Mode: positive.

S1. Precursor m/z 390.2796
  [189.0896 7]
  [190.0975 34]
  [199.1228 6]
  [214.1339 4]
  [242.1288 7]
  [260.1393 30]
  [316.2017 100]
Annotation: Unknown. RT = 618 s

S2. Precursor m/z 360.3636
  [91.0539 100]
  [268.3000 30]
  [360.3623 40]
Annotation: Composition C25H46N+; not identified further. Class: Benzene and substituted derivatives. RT = 618 s.
Annotated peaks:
91.0539 C7H7+
268.3000 C18H38N+ (loss of C7H8)
360.3623 C25H46N+ (precursor)

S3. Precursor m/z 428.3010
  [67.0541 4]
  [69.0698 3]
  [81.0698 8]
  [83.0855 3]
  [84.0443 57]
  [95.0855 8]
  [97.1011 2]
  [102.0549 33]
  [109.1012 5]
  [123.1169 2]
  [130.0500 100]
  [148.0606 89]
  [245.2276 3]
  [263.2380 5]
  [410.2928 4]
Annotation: C23H42NO6+; most likely C23H41NO6 as [M+H]+. No structure assigned. Class: Carboxylic acids and derivatives. RT = 618 s.
Annotated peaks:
67.0541 C5H7+
81.0698 C6H9+
84.0443 C4H6NO+
95.0855 C7H11+
102.0549 C4H8NO2+
109.1012 C8H13+
130.0500 C5H8NO3+
148.0606 C5H10NO4+
263.2380 C18H31O+ (loss of C5H11NO5)

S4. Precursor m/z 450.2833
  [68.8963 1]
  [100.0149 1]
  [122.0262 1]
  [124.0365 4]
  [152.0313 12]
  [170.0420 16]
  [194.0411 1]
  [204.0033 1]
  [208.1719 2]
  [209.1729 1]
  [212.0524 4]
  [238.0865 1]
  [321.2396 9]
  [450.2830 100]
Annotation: C23H41NNaO6+; most likely C23H41NO6 as [M+Na]+. No structure assigned. Class: Carboxylic acids and derivatives. RT = 618 s.
Annotated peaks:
100.0149 C5H3NNa+
124.0365 C4H7NNaO2+
152.0313 C5H7NNaO3+
170.0420 C5H9NNaO4+
212.0524 C7H11NNaO5+
321.2396 C18H34NaO3+ (loss of C5H7NO3)
450.2830 C23H41NNaO6+ (precursor)

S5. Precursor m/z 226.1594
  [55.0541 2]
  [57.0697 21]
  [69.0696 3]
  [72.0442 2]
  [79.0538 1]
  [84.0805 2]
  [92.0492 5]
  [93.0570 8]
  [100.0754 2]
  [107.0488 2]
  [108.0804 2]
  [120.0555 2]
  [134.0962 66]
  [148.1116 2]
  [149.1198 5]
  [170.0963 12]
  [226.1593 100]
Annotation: Composition C16H20N+; not identified further. Class: Benzene and substituted derivatives. RT = 633 s.
Annotated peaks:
57.0697 C4H9+ (loss of C12H11N)
69.0696 C5H9+ (loss of C11H11N)
92.0492 C6H6N+ (loss of C10H14)
93.0570 C6H7N+•
134.0962 C9H12N+ (loss of C7H8)
170.0963 C12H12N+ (loss of C4H8)
226.1593 C16H20N+ (precursor)

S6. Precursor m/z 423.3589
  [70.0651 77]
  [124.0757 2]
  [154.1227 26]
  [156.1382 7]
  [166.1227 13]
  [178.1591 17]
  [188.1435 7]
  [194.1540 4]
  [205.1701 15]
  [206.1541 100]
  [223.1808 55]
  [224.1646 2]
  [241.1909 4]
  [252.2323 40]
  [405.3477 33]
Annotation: Composition C25H47N2O3+; not identified further. RT = 634 s.
Annotated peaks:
70.0651 C4H8N+
154.1227 C9H16NO+
156.1382 C9H18NO+
166.1227 C10H16NO+
178.1591 C12H20N+
188.1435 C13H18N+
205.1701 C13H21N2+
206.1541 C13H20NO+
223.1808 C13H23N2O+
252.2323 C16H30NO+ (loss of C9H17NO2)
405.3477 C25H45N2O2+ (loss of H2O)

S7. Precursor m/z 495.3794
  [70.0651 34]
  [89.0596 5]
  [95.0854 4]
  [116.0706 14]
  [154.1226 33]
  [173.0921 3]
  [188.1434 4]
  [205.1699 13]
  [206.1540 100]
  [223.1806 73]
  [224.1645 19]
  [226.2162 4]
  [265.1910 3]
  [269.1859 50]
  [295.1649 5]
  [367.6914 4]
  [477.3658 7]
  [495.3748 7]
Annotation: C28H51N2O5+; most likely C28H50N2O5 as [M+H]+. No structure assigned. Class: Carboxylic acids and derivatives. RT = 634 s.
Annotated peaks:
70.0651 C4H8N+
116.0706 C5H10NO2+
154.1226 C9H16NO+
205.1699 C13H21N2+
206.1540 C13H20NO+
223.1806 C13H23N2O+
224.1645 C13H22NO2+
226.2162 C14H28NO+
269.1859 C14H25N2O3+
295.1649 C15H23N2O4+
495.3748 C28H51N2O5+ (precursor)

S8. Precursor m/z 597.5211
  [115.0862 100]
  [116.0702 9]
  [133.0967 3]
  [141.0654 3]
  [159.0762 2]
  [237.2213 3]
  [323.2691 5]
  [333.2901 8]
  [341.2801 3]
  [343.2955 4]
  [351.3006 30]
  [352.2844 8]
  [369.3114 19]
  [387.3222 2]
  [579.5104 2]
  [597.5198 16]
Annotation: C35H69N2O5+; most likely C35H68N2O5 as [M+H]+. No structure assigned. Class: Carboxylic acids and derivatives. RT = 646 s.
Annotated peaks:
115.0862 C5H11N2O+
116.0702 C5H10NO2+
323.2691 C19H35N2O2+
351.3006 C21H39N2O2+
352.2844 C21H38NO3+
369.3114 C21H41N2O3+
597.5198 C35H69N2O5+ (precursor)
Chance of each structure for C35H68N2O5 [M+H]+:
0.16 CCCCCCCCCCCCCC(=O)OC(CCCCCCCCCCCCC)CC(=O)NC(CCCN)C(=O)O (in silico)
0.84 other

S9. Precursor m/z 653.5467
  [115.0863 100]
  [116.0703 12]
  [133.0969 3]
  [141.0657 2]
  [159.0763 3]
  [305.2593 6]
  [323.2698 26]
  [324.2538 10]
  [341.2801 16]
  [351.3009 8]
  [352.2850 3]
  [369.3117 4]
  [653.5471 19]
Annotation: C38H73N2O6+; most likely C38H72N2O6 as [M+H]+. No structure assigned. Class: Carboxylic acids and derivatives. RT = 646 s.
Annotated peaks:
115.0863 C5H11N2O+
116.0703 C5H10NO2+
305.2593 C19H33N2O+
323.2698 C19H35N2O2+
324.2538 C19H34NO3+
341.2801 C19H37N2O3+
351.3009 C21H39N2O2+
369.3117 C21H41N2O3+
653.5471 C38H73N2O6+ (precursor)
Chance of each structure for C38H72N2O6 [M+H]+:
0.10 CCCCCCCCCCCC(CC(=O)NC(CCCN)C(=O)O)OC(=O)CC(O)CCCCCCCC1CC1CCCCCC (in silico)
0.05 CCCCCCCCCCCC(CC(=O)NC(CCCN)C(=O)O)OC(=O)C(O)CCCCCCCCC1CC1CCCCCC (in silico)
0.85 other

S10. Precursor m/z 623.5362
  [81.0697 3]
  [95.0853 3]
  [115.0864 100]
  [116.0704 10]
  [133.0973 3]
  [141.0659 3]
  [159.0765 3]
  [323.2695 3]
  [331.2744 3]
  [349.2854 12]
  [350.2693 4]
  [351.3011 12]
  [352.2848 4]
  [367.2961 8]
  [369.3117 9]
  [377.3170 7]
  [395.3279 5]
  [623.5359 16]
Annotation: Tentative composition C37H71N2O5+. RT = 646 s.
Annotated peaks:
115.0864 C5H11N2O+
116.0704 C5H10NO2+
349.2854 C21H37N2O2+
351.3011 C21H39N2O2+
367.2961 C21H39N2O3+
369.3117 C21H41N2O3+
377.3170 C23H41N2O2+
395.3279 C23H43N2O3+
623.5359 C37H71N2O5+ (precursor)

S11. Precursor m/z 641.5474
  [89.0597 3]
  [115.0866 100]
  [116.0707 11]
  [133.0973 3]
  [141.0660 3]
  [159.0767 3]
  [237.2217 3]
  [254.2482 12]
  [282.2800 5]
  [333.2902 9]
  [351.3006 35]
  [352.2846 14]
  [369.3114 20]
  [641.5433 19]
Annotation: C37H73N2O6+; most likely C37H72N2O6 as [M+H]+. No structure assigned. RT = 650 s.
Annotated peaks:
115.0866 C5H11N2O+
116.0707 C5H10NO2+
254.2482 C16H32NO+
282.2800 C18H36NO+
333.2902 C21H37N2O+
351.3006 C21H39N2O2+
352.2846 C21H38NO3+
369.3114 C21H41N2O3+
641.5433 C37H73N2O6+ (precursor)
Chance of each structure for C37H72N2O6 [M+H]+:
0.12 CCCCCCCCCCCCCC(O)CC(=O)OC(CCCCCCCCCCCCC)CC(=O)NC(CCCN)C(=O)O (in silico)
0.05 CC(C)CCCCCCCCCCC(O)CC(=O)OC(CCCCCCCCCCC(C)C)CC(=O)NC(CCCN)C(=O)O (in silico)
0.83 other

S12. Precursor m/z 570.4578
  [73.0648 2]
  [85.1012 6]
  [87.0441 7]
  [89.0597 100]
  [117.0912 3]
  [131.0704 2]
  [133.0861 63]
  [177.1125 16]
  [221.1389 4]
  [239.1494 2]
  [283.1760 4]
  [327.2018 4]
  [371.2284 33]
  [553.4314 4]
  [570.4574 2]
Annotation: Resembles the [M+NH4]+ spectrum of Polidocanol (CCCCCCCCCCCCOCCOCCOCCOCCOCCOCCOCCOCCOCCO, m/z 600.4681); the precursor differs by -CH2O. That gives C29H60O9 ([M+NH4]+). The scaffold is a hypothesis. RT = 652 s.
Annotated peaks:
73.0648 C4H9O+
85.1012 C6H13+
87.0441 C4H7O2+
89.0597 C4H9O2+
117.0912 C6H13O2+
131.0704 C6H11O3+
133.0861 C6H13O3+
177.1125 C8H17O4+
221.1389 C10H21O5+
239.1494 C10H23O6+
283.1760 C12H27O7+
327.2018 C14H31O8+
371.2284 C16H35O9+ (loss of C13H29N)
553.4314 C29H61O9+ (loss of NH3)
570.4574 C29H64NO9+ (precursor)

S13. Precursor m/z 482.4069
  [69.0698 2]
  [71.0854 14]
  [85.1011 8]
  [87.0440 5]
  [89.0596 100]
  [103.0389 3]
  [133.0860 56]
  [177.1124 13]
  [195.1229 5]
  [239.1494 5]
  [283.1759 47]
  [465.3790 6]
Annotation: C25H56NO7+; most likely C25H52O7 as [M+NH4]+. No structure assigned. Class: Organooxygen compounds. RT = 653 s.
Annotated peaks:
71.0854 C5H11+
85.1011 C6H13+
87.0440 C4H7O2+
195.1229 C8H19O5+
239.1494 C10H23O6+
283.1759 C12H27O7+ (loss of C13H29N)
465.3790 C25H53O7+ (loss of NH3)
Chance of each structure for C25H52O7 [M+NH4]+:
0.28 CCCCCCCCCCCCCOCCOCCOCCOCCOCCOCCO
0.06 CCCCCCCCCCCC(C)OCCOCCOCCOCCOCCOCCO (in silico)
0.66 other

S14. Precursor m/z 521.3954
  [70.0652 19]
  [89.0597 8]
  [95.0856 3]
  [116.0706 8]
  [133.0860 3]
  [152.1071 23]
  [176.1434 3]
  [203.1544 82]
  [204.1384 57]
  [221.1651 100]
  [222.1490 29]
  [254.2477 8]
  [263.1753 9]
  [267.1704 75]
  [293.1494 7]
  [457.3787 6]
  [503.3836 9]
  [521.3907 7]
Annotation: Tentative composition C30H53N2O5+. RT = 654 s.
Annotated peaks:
70.0652 C4H8N+
116.0706 C5H10NO2+
152.1071 C9H14NO+
203.1544 C13H19N2+
204.1384 C13H18NO+
221.1651 C13H21N2O+
222.1490 C13H20NO2+
254.2477 C16H32NO+
263.1753 C15H23N2O2+
267.1704 C14H23N2O3+
293.1494 C15H21N2O4+
457.3787 C29H49N2O2+ (loss of CH2O2 + H2O)
503.3836 C30H51N2O4+ (loss of H2O)
521.3907 C30H53N2O5+ (precursor)

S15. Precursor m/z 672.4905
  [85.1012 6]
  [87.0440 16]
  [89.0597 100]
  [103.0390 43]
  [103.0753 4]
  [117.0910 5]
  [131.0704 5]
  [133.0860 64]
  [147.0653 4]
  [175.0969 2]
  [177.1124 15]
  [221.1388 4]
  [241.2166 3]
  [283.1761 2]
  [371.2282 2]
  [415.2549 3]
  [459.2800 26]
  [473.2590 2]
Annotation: C33H70NO12+; most likely C33H66O12 as [M+NH4]+. No structure assigned. Class: Carboxylic acids and derivatives. RT = 654 s.
Annotated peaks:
85.1012 C6H13+
87.0440 C4H7O2+
89.0597 C4H9O2+
103.0390 C4H7O3+
117.0910 C6H13O2+
131.0704 C6H11O3+
133.0860 C6H13O3+
177.1124 C8H17O4+
221.1388 C10H21O5+
459.2800 C20H43O11+

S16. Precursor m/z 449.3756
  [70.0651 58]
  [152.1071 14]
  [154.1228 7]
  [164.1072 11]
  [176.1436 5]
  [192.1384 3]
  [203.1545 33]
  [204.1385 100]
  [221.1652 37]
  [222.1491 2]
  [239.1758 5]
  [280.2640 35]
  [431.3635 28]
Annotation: Tentative composition C27H49N2O3+. RT = 655 s.
Annotated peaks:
70.0651 C4H8N+
152.1071 C9H14NO+
154.1228 C9H16NO+
164.1072 C10H14NO+
176.1436 C12H18N+
203.1545 C13H19N2+
204.1385 C13H18NO+
221.1652 C13H21N2O+
239.1758 C13H23N2O2+
280.2640 C18H34NO+ (loss of C9H15NO2)
431.3635 C27H47N2O2+ (loss of H2O)

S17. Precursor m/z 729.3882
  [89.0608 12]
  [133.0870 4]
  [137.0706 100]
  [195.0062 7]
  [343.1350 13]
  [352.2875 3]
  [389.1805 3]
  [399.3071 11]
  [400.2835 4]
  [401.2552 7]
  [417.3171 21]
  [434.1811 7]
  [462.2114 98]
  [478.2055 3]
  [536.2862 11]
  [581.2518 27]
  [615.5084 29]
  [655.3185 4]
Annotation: Unknown. RT = 655 s

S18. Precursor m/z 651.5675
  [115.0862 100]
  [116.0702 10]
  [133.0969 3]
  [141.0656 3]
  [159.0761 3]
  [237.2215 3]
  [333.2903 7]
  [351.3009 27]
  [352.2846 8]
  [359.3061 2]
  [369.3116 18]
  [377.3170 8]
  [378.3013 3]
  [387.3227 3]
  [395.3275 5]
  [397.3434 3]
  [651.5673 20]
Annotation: C39H75N2O5+; most likely C39H74N2O5 as [M+H]+. No structure assigned. Class: Carboxylic acids and derivatives. RT = 656 s.
Annotated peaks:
115.0862 C5H11N2O+
116.0702 C5H10NO2+
333.2903 C21H37N2O+
351.3009 C21H39N2O2+
352.2846 C21H38NO3+
369.3116 C21H41N2O3+
377.3170 C23H41N2O2+
395.3275 C23H43N2O3+
651.5673 C39H75N2O5+ (precursor)
Chance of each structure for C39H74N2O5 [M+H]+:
0.09 CCCCCCCCC=CCCCCCCCC(=O)OC(CCCCCCCCCCCCC)CC(=O)NC(CCCN)C(=O)O (in silico)
0.07 CCCCCCCCC=CCCCCCCCC(=O)OC(CCCCCCCC)CCCCCCC(=O)NC(CCCN)C(=O)O
0.84 other

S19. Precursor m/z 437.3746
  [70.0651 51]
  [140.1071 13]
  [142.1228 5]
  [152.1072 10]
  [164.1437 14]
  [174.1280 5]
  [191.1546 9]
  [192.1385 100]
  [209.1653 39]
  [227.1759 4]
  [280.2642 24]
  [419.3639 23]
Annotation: Tentative composition C26H49N2O3+. RT = 659 s.
Annotated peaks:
70.0651 C4H8N+
140.1071 C8H14NO+
142.1228 C8H16NO+
152.1072 C9H14NO+
164.1437 C11H18N+
174.1280 C12H16N+
191.1546 C12H19N2+
192.1385 C12H18NO+
209.1653 C12H21N2O+
280.2642 C18H34NO+ (loss of C8H15NO2)
419.3639 C26H47N2O2+ (loss of H2O)

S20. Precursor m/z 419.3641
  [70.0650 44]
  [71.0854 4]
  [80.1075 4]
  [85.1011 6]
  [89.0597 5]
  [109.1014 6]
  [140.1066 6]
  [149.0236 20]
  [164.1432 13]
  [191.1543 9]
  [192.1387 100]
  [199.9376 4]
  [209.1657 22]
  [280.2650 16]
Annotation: Composition C26H47N2O2+; not identified further. RT = 660 s.
Annotated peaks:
70.0650 C4H8N+
71.0854 C5H11+
85.1011 C6H13+
109.1014 C8H13+
140.1066 C8H14NO+
164.1432 C11H18N+
191.1543 C12H19N2+
192.1387 C12H18NO+
209.1657 C12H21N2O+

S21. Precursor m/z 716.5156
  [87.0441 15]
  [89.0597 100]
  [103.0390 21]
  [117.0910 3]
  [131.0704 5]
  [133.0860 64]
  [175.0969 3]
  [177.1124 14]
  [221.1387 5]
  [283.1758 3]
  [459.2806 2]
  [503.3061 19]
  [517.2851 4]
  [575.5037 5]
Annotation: C35H74NO13+; most likely C35H70O13 as [M+NH4]+. No structure assigned. Class: Carboxylic acids and derivatives. RT = 661 s.
Annotated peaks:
87.0441 C4H7O2+
89.0597 C4H9O2+
103.0390 C4H7O3+
131.0704 C6H11O3+
133.0860 C6H13O3+
177.1124 C8H17O4+
221.1387 C10H21O5+
503.3061 C22H47O12+
Chance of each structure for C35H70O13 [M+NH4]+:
0.23 CCCCCCCCCCCCCOCCOCCOCCOCCOCCOCCOCCOCCOCCOCCOCC(=O)O
0.05 CCCCCCCCCOCCOCCOCCOCCOCCOCCOCCOCCOCCOCCOCC(=O)OC(C)(C)C (in silico)
0.72 other

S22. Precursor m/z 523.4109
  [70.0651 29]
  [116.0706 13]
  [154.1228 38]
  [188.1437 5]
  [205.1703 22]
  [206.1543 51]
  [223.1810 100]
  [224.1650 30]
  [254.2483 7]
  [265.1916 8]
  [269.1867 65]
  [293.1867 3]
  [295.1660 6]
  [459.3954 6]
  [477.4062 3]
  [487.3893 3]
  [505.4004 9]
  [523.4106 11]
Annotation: Tentative composition C30H55N2O5+. Class: Carboxylic acids and derivatives. RT = 664 s.
Annotated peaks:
70.0651 C4H8N+
116.0706 C5H10NO2+
154.1228 C9H16NO+
188.1437 C13H18N+
205.1703 C13H21N2+
206.1543 C13H20NO+
223.1810 C13H23N2O+
224.1650 C13H22NO2+
254.2483 C16H32NO+
265.1916 C15H25N2O2+
269.1867 C14H25N2O3+
295.1660 C15H23N2O4+
459.3954 C29H51N2O2+ (loss of CH2O2 + H2O)
505.4004 C30H53N2O4+ (loss of H2O)
523.4106 C30H55N2O5+ (precursor)

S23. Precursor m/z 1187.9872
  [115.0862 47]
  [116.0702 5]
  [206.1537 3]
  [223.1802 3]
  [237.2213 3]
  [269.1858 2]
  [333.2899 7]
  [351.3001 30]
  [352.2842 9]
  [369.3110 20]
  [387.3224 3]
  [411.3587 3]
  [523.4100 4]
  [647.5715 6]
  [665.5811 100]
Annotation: Not annotated. RT = 665 s

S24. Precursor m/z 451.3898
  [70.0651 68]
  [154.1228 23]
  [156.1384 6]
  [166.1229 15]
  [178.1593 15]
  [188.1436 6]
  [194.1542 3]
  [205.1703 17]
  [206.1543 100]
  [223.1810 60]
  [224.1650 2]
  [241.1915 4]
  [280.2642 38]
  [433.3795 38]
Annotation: Composition C27H51N2O3+; not identified further. RT = 668 s.
Annotated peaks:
70.0651 C4H8N+
154.1228 C9H16NO+
156.1384 C9H18NO+
166.1229 C10H16NO+
178.1593 C12H20N+
188.1436 C13H18N+
205.1703 C13H21N2+
206.1543 C13H20NO+
223.1810 C13H23N2O+
280.2642 C18H34NO+ (loss of C9H17NO2)
433.3795 C27H49N2O2+ (loss of H2O)

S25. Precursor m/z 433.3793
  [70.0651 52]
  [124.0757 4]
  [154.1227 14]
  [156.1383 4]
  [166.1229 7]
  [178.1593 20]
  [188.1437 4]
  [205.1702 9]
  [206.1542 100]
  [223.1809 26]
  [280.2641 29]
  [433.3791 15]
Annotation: Tentative composition C27H49N2O2+. Co-elutes with S24, which gives this ion as a fragment: possibly formed in the source. RT = 669 s.
Annotated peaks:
70.0651 C4H8N+
124.0757 C7H10NO+
154.1227 C9H16NO+
156.1383 C9H18NO+
166.1229 C10H16NO+
178.1593 C12H20N+
205.1702 C13H21N2+
206.1542 C13H20NO+
223.1809 C13H23N2O+
280.2641 C18H34NO+ (loss of C9H15NO)
433.3791 C27H49N2O2+ (precursor)

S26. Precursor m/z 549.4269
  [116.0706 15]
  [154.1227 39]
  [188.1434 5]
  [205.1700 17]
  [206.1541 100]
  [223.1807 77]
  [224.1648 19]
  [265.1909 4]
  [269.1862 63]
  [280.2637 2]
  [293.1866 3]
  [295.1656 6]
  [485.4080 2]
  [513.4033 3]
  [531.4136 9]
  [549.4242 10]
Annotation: Tentative composition C32H57N2O5+. RT = 670 s.
Annotated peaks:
116.0706 C5H10NO2+
154.1227 C9H16NO+
188.1434 C13H18N+
205.1700 C13H21N2+
206.1541 C13H20NO+
223.1807 C13H23N2O+
224.1648 C13H22NO2+
265.1909 C15H25N2O2+
269.1862 C14H25N2O3+
295.1656 C15H23N2O4+
531.4136 C32H55N2O4+ (loss of H2O)
549.4242 C32H57N2O5+ (precursor)

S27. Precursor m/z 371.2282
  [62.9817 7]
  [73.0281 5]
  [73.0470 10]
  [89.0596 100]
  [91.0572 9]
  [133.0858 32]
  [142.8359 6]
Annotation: Composition C16H35O9+; not identified further. Class: Organooxygen compounds. May be an in-source fragment. RT = 686 s.
Annotated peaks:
73.0281 C3H5O2+
89.0596 C4H9O2+
133.0858 C6H13O3+

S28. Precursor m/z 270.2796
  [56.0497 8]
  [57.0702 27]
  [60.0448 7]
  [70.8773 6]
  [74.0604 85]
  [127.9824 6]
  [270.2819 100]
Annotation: Unassigned. RT = 691 s

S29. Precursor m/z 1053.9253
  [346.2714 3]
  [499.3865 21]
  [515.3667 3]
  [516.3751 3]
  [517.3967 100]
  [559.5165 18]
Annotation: Not annotated. RT = 691 s

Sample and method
Species: Burkholderia
Mass spectrometer: Orbitrap ID-X
Preparation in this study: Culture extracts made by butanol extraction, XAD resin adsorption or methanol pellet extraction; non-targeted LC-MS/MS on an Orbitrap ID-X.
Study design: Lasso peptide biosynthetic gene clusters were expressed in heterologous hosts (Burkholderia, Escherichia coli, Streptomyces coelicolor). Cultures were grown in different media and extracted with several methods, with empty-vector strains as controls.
Sample: extract: butanol; medium: M20; method: Orbitrap ID-X LC-MS/MS
Study: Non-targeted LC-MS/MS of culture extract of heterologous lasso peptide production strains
